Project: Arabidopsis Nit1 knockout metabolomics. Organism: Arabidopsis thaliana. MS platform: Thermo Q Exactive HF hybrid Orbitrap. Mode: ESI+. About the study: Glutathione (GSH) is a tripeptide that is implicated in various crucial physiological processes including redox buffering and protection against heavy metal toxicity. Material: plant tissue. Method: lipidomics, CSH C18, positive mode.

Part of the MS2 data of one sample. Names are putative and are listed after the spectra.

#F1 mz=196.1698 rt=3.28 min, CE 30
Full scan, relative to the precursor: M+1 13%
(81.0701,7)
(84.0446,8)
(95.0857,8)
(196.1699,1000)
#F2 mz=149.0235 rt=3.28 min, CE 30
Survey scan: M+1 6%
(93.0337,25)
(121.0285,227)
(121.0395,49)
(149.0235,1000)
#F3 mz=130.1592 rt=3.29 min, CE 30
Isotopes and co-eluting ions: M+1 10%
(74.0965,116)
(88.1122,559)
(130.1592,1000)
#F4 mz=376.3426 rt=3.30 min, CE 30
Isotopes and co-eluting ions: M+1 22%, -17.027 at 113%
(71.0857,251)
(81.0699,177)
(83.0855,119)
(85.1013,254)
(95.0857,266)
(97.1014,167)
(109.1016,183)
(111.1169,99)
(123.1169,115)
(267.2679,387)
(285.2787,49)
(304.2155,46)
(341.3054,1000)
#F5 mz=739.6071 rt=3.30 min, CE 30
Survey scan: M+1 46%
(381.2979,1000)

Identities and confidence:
F1 (196.1698): Ion formula C12H22NO+; adduct and structure open.
Annotated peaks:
196.1699: C12H22NO+ precursor
95.0857: C7H11+
84.0446: C4H6NO+
81.0701: C6H9+
F2 (149.0235): Ion formula C8H5O3+; adduct and structure open.
Annotated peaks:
149.0235: C8H5O3+ precursor
121.0285: C7H5O2+ (loss of CO)
93.0337: C6H5O+ (loss of C2O2)
F3 (130.1592): Ion formula C8H20N+; adduct and structure open. Likely class: Organonitrogen compounds.
Annotated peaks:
130.1592: C8H20N+ precursor
88.1122: C5H14N+ (loss of C3H6)
74.0965: C4H12N+ (loss of C4H8)
F4 (376.3426): MG 18:0, C21H42O4, [M+NH4]+ (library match). Branching and the place of the chain on the backbone are not determined. Compound class: monoacylglycerol.
Annotated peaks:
341.3054: C21H41O3+ (loss of H2O + NH3)
285.2787: C18H37O2+ (loss of C3H9NO2)
267.2679: C18H35O+
111.1169: C8H15+
109.1016: C8H13+
97.1014: C7H13+
95.0857: C7H11+
85.1013: C6H13+
83.0855: C6H11+
81.0699: C6H9+
71.0857: C5H11+
F5 (739.6071): Ion formula C42H84NaO8+; adduct and structure open. (p = 0.96).
Annotated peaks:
381.2979: C21H42NaO4+
